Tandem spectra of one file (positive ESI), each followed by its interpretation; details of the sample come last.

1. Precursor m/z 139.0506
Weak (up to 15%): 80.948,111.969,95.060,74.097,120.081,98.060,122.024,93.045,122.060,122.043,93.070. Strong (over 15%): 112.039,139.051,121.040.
Likely formula C6H6N2O2 ([M+H]+, ion C6H7N2O2+). RT = 19 s.
Assigned peaks: m/z 95.060 C5H7N2+ (loss of CO2); m/z 112.039 C5H6NO2+ (loss of HCN); m/z 121.040 C6H5N2O+ (loss of H2O); m/z 139.051 precursor
Candidates for C6H6N2O2 [M+H]+, with the chance of each: 2-aminonicotinic acid, Nc1ncccc1C(=O)O, p=0.08; Urocanic acid, O=C(O)C=Cc1cnc[nH]1, p=0.08; none of these, p=0.84

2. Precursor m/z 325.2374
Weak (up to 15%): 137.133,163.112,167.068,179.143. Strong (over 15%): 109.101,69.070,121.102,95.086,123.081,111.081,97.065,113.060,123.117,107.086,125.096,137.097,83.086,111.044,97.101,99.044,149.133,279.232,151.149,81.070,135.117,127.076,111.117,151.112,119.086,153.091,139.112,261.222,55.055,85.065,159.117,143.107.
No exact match. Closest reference: FA 18:3;O ([M+H]+ 295.2268), shifted by +30.0106 (+CH2O). So [M+H]+ of C19H32O4. The formula is firmer than the structure. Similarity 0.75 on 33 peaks. RT = 285 s.
Assigned peaks: m/z 55.055 C4H7+; m/z 69.070 C5H9+; m/z 81.070 C6H9+; m/z 83.086 C6H11+; m/z 85.065 C5H9O+; m/z 95.086 C7H11+; m/z 97.065 C6H9O+; m/z 97.101 C7H13+; m/z 107.086 C8H11+; m/z 109.101 C8H13+; m/z 111.044 C6H7O2+; m/z 111.081 C7H11O+; m/z 113.060 C6H9O2+; m/z 119.086 C9H11+; m/z 123.117 C9H15+; m/z 125.096 C8H13O+; m/z 127.076 C7H11O2+; m/z 135.117 C10H15+; m/z 139.112 C9H15O+; m/z 143.107 C8H15O2+; m/z 149.133 C11H17+; m/z 151.112 C10H15O+; m/z 153.091 C9H13O2+; m/z 159.117 C12H15+; m/z 163.112 C11H15O+; m/z 179.143 C12H19O+

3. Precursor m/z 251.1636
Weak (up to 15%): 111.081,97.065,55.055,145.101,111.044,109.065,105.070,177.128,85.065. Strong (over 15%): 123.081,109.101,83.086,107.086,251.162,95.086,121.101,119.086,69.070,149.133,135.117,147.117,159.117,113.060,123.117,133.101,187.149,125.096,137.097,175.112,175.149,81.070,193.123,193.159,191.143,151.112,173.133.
Ion formula C15H23O3+; adduct and structure open. RT = 257 s.
Assigned peaks: m/z 55.055 C4H7+; m/z 69.070 C5H9+; m/z 81.070 C6H9+; m/z 83.086 C6H11+; m/z 85.065 C5H9O+; m/z 95.086 C7H11+; m/z 97.065 C6H9O+; m/z 105.070 C8H9+; m/z 107.086 C8H11+; m/z 109.065 C7H9O+; m/z 109.101 C8H13+; m/z 111.044 C6H7O2+; m/z 111.081 C7H11O+; m/z 113.060 C6H9O2+; m/z 119.086 C9H11+; m/z 123.117 C9H15+; m/z 125.096 C8H13O+; m/z 133.101 C10H13+; m/z 135.117 C10H15+; m/z 145.101 C11H13+; m/z 147.117 C11H15+; m/z 149.133 C11H17+; m/z 151.112 C10H15O+; m/z 159.117 C12H15+ (loss of C3H8O3); m/z 173.133 C13H17+ (loss of C2H6O3); m/z 175.112 C12H15O+ (loss of C3H8O2); m/z 175.149 C13H19+ (loss of C2H4O3); m/z 177.128 C12H17O+ (loss of C3H6O2); m/z 187.149 C14H19+ (loss of CH2O2 + H2O); m/z 191.143 C13H19O+ (loss of C2H4O2); m/z 193.123 C12H17O2+ (loss of C3H6O); m/z 193.159 C13H21O+ (loss of C2H2O2); m/z 251.162 precursor

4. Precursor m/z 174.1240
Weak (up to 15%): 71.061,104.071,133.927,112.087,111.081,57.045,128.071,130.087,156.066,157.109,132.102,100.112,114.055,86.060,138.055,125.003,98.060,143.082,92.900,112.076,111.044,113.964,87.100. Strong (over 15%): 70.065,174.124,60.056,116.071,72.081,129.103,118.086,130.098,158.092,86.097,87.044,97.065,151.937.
Likely formula C7H15N3O2 ([M+H]+, ion C7H16N3O2+). RT = 21 s.
Assigned peaks: m/z 57.045 C2H5N2+; m/z 70.065 C4H8N+; m/z 71.061 C3H7N2+; m/z 72.081 C4H10N+; m/z 86.060 C4H8NO+ (loss of C3H8N2O); m/z 86.097 C5H12N+ (loss of C2H4N2O2); m/z 87.044 C4H7O2+ (loss of C3H9N3); m/z 97.065 C6H9O+ (loss of CH7N3O); m/z 98.060 C5H8NO+ (loss of C2H8N2O); m/z 100.112 C6H14N+ (loss of CH2N2O2); m/z 104.071 C4H10NO2+ (loss of C3H6N2); m/z 112.076 C6H10NO+ (loss of CH6N2O); m/z 112.087 C5H10N3+ (loss of C2H6O2); m/z 114.055 C5H8NO2+ (loss of C2H8N2); m/z 116.071 C5H10NO2+ (loss of C2H6N2); m/z 118.086 C5H12NO2+ (loss of C2H4N2); m/z 128.071 C6H10NO2+ (loss of CH6N2); m/z 129.103 C6H13N2O+ (loss of CH3NO); m/z 130.087 C6H12NO2+ (loss of CH4N2); m/z 130.098 C5H12N3O+ (loss of C2H4O); m/z 143.082 C6H11N2O2+ (loss of CH5N); m/z 158.092 C6H12N3O2+ (loss of CH4); m/z 174.124 precursor

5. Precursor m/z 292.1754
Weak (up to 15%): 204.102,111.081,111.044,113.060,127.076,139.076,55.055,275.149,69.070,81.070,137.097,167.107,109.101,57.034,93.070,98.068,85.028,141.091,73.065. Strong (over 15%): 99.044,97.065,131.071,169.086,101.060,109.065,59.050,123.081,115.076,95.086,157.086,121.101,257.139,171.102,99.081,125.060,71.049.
Likely formula C13H22O6 ([M+NH4]+, ion C13H26NO6+). RT = 167 s.
Assigned peaks: m/z 55.055 C4H7+; m/z 57.034 C3H5O+; m/z 59.050 C3H7O+; m/z 69.070 C5H9+; m/z 71.049 C4H7O+; m/z 73.065 C4H9O+; m/z 81.070 C6H9+; m/z 85.028 C4H5O2+; m/z 93.070 C7H9+; m/z 95.086 C7H11+; m/z 97.065 C6H9O+; m/z 99.044 C5H7O2+; m/z 99.081 C6H11O+; m/z 101.060 C5H9O2+; m/z 109.065 C7H9O+; m/z 109.101 C8H13+; m/z 111.044 C6H7O2+; m/z 111.081 C7H11O+; m/z 113.060 C6H9O2+; m/z 115.076 C6H11O2+; m/z 125.060 C7H9O2+; m/z 127.076 C7H11O2+; m/z 131.071 C6H11O3+; m/z 139.076 C8H11O2+; m/z 141.091 C8H13O2+; m/z 157.086 C8H13O3+; m/z 167.107 C10H15O2+; m/z 171.102 C9H15O3+; m/z 204.102 C12H14NO2+ (loss of CH12O4); m/z 257.139 C13H21O5+ (loss of H2O + NH3); m/z 275.149 C13H23O6+ (loss of NH3)

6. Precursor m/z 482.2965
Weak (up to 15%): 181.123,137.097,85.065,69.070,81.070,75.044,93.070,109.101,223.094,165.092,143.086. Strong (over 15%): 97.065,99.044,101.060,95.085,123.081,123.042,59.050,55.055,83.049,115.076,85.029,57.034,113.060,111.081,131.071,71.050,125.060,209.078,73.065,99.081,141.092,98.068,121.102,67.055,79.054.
Likely formula C22H40O10 ([M+NH4]+, ion C22H44NO10+). RT = 216 s.
Assigned peaks: m/z 55.055 C4H7+; m/z 57.034 C3H5O+; m/z 59.050 C3H7O+; m/z 67.055 C5H7+; m/z 69.070 C5H9+; m/z 71.050 C4H7O+; m/z 73.065 C4H9O+; m/z 75.044 C3H7O2+; m/z 79.054 C6H7+; m/z 81.070 C6H9+; m/z 83.049 C5H7O+; m/z 85.029 C4H5O2+; m/z 85.065 C5H9O+; m/z 93.070 C7H9+; m/z 95.085 C7H11+; m/z 97.065 C6H9O+; m/z 99.044 C5H7O2+; m/z 99.081 C6H11O+; m/z 101.060 C5H9O2+; m/z 109.101 C8H13+; m/z 111.081 C7H11O+; m/z 113.060 C6H9O2+; m/z 115.076 C6H11O2+; m/z 125.060 C7H9O2+; m/z 131.071 C6H11O3+; m/z 141.092 C8H13O2+; m/z 143.086 C11H11+; m/z 165.092 C10H13O2+; m/z 181.123 C11H17O2+

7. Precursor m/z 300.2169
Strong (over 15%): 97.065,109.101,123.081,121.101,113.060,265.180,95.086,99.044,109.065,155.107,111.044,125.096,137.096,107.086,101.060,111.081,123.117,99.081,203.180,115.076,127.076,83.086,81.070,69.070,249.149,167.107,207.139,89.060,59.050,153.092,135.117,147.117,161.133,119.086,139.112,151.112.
Ion formula C16H30NO4+; adduct and structure open. RT = 250 s.
Assigned peaks: m/z 59.050 C3H7O+; m/z 69.070 C5H9+; m/z 81.070 C6H9+; m/z 83.086 C6H11+; m/z 95.086 C7H11+; m/z 97.065 C6H9O+; m/z 99.044 C5H7O2+; m/z 99.081 C6H11O+; m/z 101.060 C5H9O2+; m/z 107.086 C8H11+; m/z 109.065 C7H9O+; m/z 109.101 C8H13+; m/z 111.044 C6H7O2+; m/z 111.081 C7H11O+; m/z 113.060 C6H9O2+; m/z 115.076 C6H11O2+; m/z 119.086 C9H11+; m/z 123.117 C9H15+; m/z 125.096 C8H13O+; m/z 127.076 C7H11O2+; m/z 135.117 C10H15+; m/z 139.112 C9H15O+; m/z 147.117 C11H15+; m/z 151.112 C10H15O+; m/z 153.092 C9H13O2+; m/z 155.107 C9H15O2+; m/z 161.133 C12H17+; m/z 167.107 C10H15O2+; m/z 203.180 C15H23+ (loss of CH7NO4); m/z 207.139 C13H19O2+ (loss of C3H11NO2); m/z 265.180 C16H25O3+ (loss of H2O + NH3)

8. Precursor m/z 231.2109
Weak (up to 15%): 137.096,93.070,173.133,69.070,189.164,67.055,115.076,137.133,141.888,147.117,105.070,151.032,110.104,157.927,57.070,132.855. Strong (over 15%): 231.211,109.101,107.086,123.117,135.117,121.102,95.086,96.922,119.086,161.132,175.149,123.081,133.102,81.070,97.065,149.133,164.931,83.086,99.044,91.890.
Ion formula C17H27+; adduct and structure open. RT = 284 s.
Assigned peaks: m/z 57.070 C4H9+; m/z 67.055 C5H7+; m/z 69.070 C5H9+; m/z 81.070 C6H9+; m/z 83.086 C6H11+; m/z 93.070 C7H9+; m/z 95.086 C7H11+; m/z 105.070 C8H9+; m/z 107.086 C8H11+; m/z 109.101 C8H13+; m/z 119.086 C9H11+; m/z 123.117 C9H15+; m/z 133.102 C10H13+ (loss of C7H14); m/z 135.117 C10H15+ (loss of C7H12); m/z 137.133 C10H17+ (loss of C7H10); m/z 147.117 C11H15+ (loss of C6H12); m/z 149.133 C11H17+ (loss of C6H10); m/z 161.132 C12H17+ (loss of C5H10); m/z 173.133 C13H17+ (loss of C4H10); m/z 175.149 C13H19+ (loss of C4H8); m/z 189.164 C14H21+ (loss of C3H6); m/z 231.211 precursor
Candidates for C17H28O [M+H-H2O]+, with the chance of each: OC1(C2CCC3CCCCC3C2)C2CCCCC21, p=0.10; 8-(cyclohepten-1-yl)spiro[4.5]decan-8-ol, OC1(C2=CCCCCC2)CCC2(CCCC2)CC1, p=0.05; di(cycloocten-1-yl)methanol, OC(C1=CCCCCCC1)C1=CCCCCCC1, p=0.04; none of these, p=0.81

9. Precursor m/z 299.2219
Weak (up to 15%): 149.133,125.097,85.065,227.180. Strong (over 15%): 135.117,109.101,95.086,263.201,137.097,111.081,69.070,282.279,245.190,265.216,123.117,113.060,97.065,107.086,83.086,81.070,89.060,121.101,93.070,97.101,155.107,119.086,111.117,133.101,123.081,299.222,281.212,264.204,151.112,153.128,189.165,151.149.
Ion formula C17H31O4+; adduct and structure open. RT = 286 s.
Assigned peaks: m/z 69.070 C5H9+; m/z 81.070 C6H9+; m/z 83.086 C6H11+; m/z 85.065 C5H9O+; m/z 93.070 C7H9+; m/z 95.086 C7H11+; m/z 97.065 C6H9O+; m/z 97.101 C7H13+; m/z 107.086 C8H11+; m/z 109.101 C8H13+; m/z 111.081 C7H11O+; m/z 111.117 C8H15+; m/z 113.060 C6H9O2+; m/z 119.086 C9H11+; m/z 123.117 C9H15+; m/z 125.097 C8H13O+; m/z 133.101 C10H13+; m/z 135.117 C10H15+; m/z 149.133 C11H17+; m/z 151.112 C10H15O+; m/z 151.149 C11H19+; m/z 153.128 C10H17O+; m/z 155.107 C9H15O2+; m/z 189.165 C14H21+; m/z 227.180 C17H23+ (loss of H8O4); m/z 245.190 C17H25O+ (loss of 3 H2O); m/z 263.201 C17H27O2+ (loss of 2 H2O); m/z 281.212 C17H29O3+ (loss of H2O); m/z 299.222 precursor

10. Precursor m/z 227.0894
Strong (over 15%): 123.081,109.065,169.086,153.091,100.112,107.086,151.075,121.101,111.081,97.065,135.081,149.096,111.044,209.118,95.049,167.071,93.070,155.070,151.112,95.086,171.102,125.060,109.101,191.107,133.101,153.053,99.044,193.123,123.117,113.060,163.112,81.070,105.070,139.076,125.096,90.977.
Likely formula C9H16O5 ([M+Na]+, ion C9H16NaO5+). Another ion of the same compound would help confirm this. RT = 148 s.
Assigned peaks: m/z 81.070 C6H9+; m/z 93.070 C7H9+; m/z 95.049 C6H7O+; m/z 95.086 C7H11+; m/z 97.065 C6H9O+; m/z 99.044 C5H7O2+; m/z 105.070 C8H9+; m/z 107.086 C8H11+; m/z 109.065 C7H9O+; m/z 109.101 C8H13+; m/z 111.044 C6H7O2+; m/z 111.081 C7H11O+; m/z 113.060 C6H9O2+; m/z 125.060 C7H9O2+; m/z 125.096 C8H13O+; m/z 135.081 C9H11O+ (loss of H5NaO4); m/z 139.076 C8H11O2+ (loss of CH5NaO3); m/z 151.075 C9H11O2+ (loss of H5NaO3); m/z 153.053 C6H10NaO3+ (loss of C3H6O2); m/z 153.091 C9H13O2+ (loss of H3NaO3); m/z 155.070 C8H11O3+ (loss of CH5NaO2); m/z 167.071 C9H11O3+ (loss of H5NaO2); m/z 169.086 C9H13O3+ (loss of H3NaO2)

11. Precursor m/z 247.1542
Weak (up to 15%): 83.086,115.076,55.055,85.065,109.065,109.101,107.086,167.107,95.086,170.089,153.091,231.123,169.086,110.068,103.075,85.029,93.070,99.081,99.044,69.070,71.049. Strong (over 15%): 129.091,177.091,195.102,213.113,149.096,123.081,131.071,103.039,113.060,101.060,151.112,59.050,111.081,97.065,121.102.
Likely formula C12H22O5 ([M+H]+, ion C12H23O5+). RT = 139 s.
Assigned peaks: m/z 55.055 C4H7+; m/z 59.050 C3H7O+; m/z 69.070 C5H9+; m/z 71.049 C4H7O+; m/z 83.086 C6H11+; m/z 85.029 C4H5O2+; m/z 85.065 C5H9O+; m/z 93.070 C7H9+; m/z 95.086 C7H11+; m/z 97.065 C6H9O+; m/z 99.044 C5H7O2+; m/z 99.081 C6H11O+; m/z 101.060 C5H9O2+; m/z 103.039 C4H7O3+; m/z 103.075 C5H11O2+; m/z 107.086 C8H11+; m/z 109.065 C7H9O+; m/z 109.101 C8H13+; m/z 111.081 C7H11O+; m/z 113.060 C6H9O2+; m/z 115.076 C6H11O2+; m/z 129.091 C7H13O2+; m/z 131.071 C6H11O3+; m/z 149.096 C10H13O+ (loss of C2H10O4); m/z 151.112 C10H15O+ (loss of C2H8O4); m/z 153.091 C9H13O2+ (loss of C3H10O3); m/z 167.107 C10H15O2+ (loss of C2H8O3); m/z 169.086 C9H13O3+ (loss of C3H10O2); m/z 177.091 C11H13O2+ (loss of CH10O3); m/z 195.102 C11H15O3+ (loss of CH8O2); m/z 213.113 C11H17O4+ (loss of CH6O); m/z 231.123 C11H19O5+ (loss of CH4)
Candidates for C12H22O5 [M+H]+, with the chance of each: CC1CCCC2(O1)OC(CCO)CC(O)C2O, p=0.10; none of these, p=0.90

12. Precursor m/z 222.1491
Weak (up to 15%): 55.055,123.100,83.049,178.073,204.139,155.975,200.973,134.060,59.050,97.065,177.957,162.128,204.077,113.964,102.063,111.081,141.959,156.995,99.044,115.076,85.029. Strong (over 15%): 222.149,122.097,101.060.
Ion formula C13H20NO2+; adduct and structure open. RT = 48 s.
Assigned peaks: m/z 55.055 C4H7+; m/z 83.049 C5H7O+; m/z 101.060 C5H9O2+; m/z 122.097 C8H12N+; m/z 134.060 C8H8NO+ (loss of C5H12O); m/z 204.139 C13H18NO+ (loss of H2O); m/z 222.149 precursor

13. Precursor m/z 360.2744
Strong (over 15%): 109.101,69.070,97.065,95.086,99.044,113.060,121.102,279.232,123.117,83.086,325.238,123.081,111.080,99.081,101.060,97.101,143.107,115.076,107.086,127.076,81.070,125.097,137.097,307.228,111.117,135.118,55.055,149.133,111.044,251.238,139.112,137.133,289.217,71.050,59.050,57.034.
Ion formula C19H38NO5+; adduct and structure open. RT = 287 s.
Assigned peaks: m/z 55.055 C4H7+; m/z 57.034 C3H5O+; m/z 59.050 C3H7O+; m/z 69.070 C5H9+; m/z 71.050 C4H7O+; m/z 81.070 C6H9+; m/z 83.086 C6H11+; m/z 95.086 C7H11+; m/z 97.065 C6H9O+; m/z 97.101 C7H13+; m/z 99.044 C5H7O2+; m/z 99.081 C6H11O+; m/z 101.060 C5H9O2+; m/z 107.086 C8H11+; m/z 109.101 C8H13+; m/z 111.044 C6H7O2+; m/z 111.080 C7H11O+; m/z 111.117 C8H15+; m/z 113.060 C6H9O2+; m/z 115.076 C6H11O2+; m/z 123.117 C9H15+; m/z 125.097 C8H13O+; m/z 127.076 C7H11O2+; m/z 135.118 C10H15+; m/z 137.133 C10H17+; m/z 139.112 C9H15O+; m/z 143.107 C8H15O2+; m/z 149.133 C11H17+; m/z 251.238 C17H31O+; m/z 279.232 C18H31O2+ (loss of CH7NO3); m/z 289.217 C19H29O2+ (loss of H9NO3); m/z 307.228 C19H31O3+ (loss of 2 H2O + NH3); m/z 325.238 C19H33O4+ (loss of H2O + NH3)

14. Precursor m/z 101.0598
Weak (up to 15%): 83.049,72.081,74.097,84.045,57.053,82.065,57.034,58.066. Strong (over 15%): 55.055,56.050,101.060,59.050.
Likely formula C5H8O2 ([M+H]+, ion C5H9O2+). RT = 16 s.
Assigned peaks: m/z 55.055 C4H7+ (loss of CH2O2); m/z 59.050 C3H7O+ (loss of C2H2O); m/z 83.049 C5H7O+ (loss of H2O); m/z 101.060 precursor
Candidates for C5H8O2 [M+H]+, with the chance of each: 5-valerolactone, O=C1CCCCO1, p=0.25; 4-pentenoic acid, C=CCCC(=O)O, p=0.05; Gamma-Valerolactone, CC1CCC(=O)O1, p=0.05; Glutaraldehyde, O=CCCCC=O, p=0.03; none of these, p=0.62

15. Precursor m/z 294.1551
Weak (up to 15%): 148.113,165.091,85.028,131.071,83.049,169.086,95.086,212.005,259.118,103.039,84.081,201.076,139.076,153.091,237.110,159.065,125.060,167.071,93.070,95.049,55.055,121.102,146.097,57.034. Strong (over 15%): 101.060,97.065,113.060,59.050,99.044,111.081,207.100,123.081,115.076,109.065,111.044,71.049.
Likely formula C12H20O7 ([M+NH4]+, ion C12H24NO7+). RT = 143 s.
Assigned peaks: m/z 55.055 C4H7+; m/z 57.034 C3H5O+; m/z 59.050 C3H7O+; m/z 71.049 C4H7O+; m/z 83.049 C5H7O+; m/z 85.028 C4H5O2+; m/z 93.070 C7H9+; m/z 95.049 C6H7O+; m/z 95.086 C7H11+; m/z 97.065 C6H9O+; m/z 99.044 C5H7O2+; m/z 101.060 C5H9O2+; m/z 103.039 C4H7O3+; m/z 109.065 C7H9O+; m/z 111.044 C6H7O2+; m/z 111.081 C7H11O+; m/z 113.060 C6H9O2+; m/z 115.076 C6H11O2+; m/z 125.060 C7H9O2+; m/z 131.071 C6H11O3+; m/z 139.076 C8H11O2+; m/z 153.091 C9H13O2+; m/z 159.065 C7H11O4+; m/z 165.091 C10H13O2+; m/z 167.071 C9H11O3+; m/z 169.086 C9H13O3+; m/z 201.076 C9H13O5+ (loss of C3H11NO2); m/z 259.118 C12H19O6+ (loss of H2O + NH3)

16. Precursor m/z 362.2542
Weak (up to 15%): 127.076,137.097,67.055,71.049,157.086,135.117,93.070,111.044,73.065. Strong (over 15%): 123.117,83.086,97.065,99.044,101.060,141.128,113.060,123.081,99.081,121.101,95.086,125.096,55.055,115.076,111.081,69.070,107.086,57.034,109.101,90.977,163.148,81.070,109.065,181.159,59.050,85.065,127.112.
Likely formula C18H32O6 ([M+NH4]+, ion C18H36NO6+). RT = 250 s.
Assigned peaks: m/z 55.055 C4H7+; m/z 57.034 C3H5O+; m/z 59.050 C3H7O+; m/z 67.055 C5H7+; m/z 69.070 C5H9+; m/z 71.049 C4H7O+; m/z 73.065 C4H9O+; m/z 81.070 C6H9+; m/z 83.086 C6H11+; m/z 85.065 C5H9O+; m/z 93.070 C7H9+; m/z 95.086 C7H11+; m/z 97.065 C6H9O+; m/z 99.044 C5H7O2+; m/z 99.081 C6H11O+; m/z 101.060 C5H9O2+; m/z 107.086 C8H11+; m/z 109.065 C7H9O+; m/z 109.101 C8H13+; m/z 111.044 C6H7O2+; m/z 111.081 C7H11O+; m/z 113.060 C6H9O2+; m/z 115.076 C6H11O2+; m/z 123.117 C9H15+; m/z 125.096 C8H13O+; m/z 127.076 C7H11O2+; m/z 127.112 C8H15O+; m/z 135.117 C10H15+; m/z 141.128 C9H17O+; m/z 157.086 C8H13O3+; m/z 163.148 C12H19+; m/z 181.159 C12H21O+

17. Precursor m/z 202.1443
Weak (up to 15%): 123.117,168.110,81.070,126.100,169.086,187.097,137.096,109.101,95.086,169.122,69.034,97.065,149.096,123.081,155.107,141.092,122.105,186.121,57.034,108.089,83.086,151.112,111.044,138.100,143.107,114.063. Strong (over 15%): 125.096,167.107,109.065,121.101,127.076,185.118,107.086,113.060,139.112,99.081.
Likely formula C10H16O3 ([M+NH4]+, ion C10H20NO3+). RT = 167 s.
Assigned peaks: m/z 69.034 C4H5O+; m/z 81.070 C6H9+; m/z 95.086 C7H11+; m/z 97.065 C6H9O+; m/z 99.081 C6H11O+; m/z 107.086 C8H11+ (loss of C2H9NO3); m/z 109.065 C7H9O+ (loss of C3H11NO2); m/z 109.101 C8H13+ (loss of C2H7NO3); m/z 113.060 C6H9O2+ (loss of C4H11NO); m/z 123.117 C9H15+ (loss of CH5NO3); m/z 125.096 C8H13O+ (loss of C2H7NO2); m/z 127.076 C7H11O2+ (loss of C3H9NO); m/z 139.112 C9H15O+ (loss of CH5NO2); m/z 141.092 C8H13O2+ (loss of C2H7NO); m/z 149.096 C10H13O+ (loss of 2 H2O + NH3); m/z 155.107 C9H15O2+ (loss of CH5NO); m/z 167.107 C10H15O2+ (loss of H2O + NH3); m/z 185.118 C10H17O3+ (loss of NH3)

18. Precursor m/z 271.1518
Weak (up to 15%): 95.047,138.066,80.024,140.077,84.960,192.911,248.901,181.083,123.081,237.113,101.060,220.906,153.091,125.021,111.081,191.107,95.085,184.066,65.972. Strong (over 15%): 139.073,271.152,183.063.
Unassigned. RT = 110 s

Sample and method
Organism: Mus musculus
MS platform: Q Exactive
Preparation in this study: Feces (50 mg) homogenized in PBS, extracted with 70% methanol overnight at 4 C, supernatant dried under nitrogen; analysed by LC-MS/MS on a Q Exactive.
Treatment: mono-colonized with Clostridium scindens
Material: feces
Project: Mono-Colonized GF Reporter Mice
Repository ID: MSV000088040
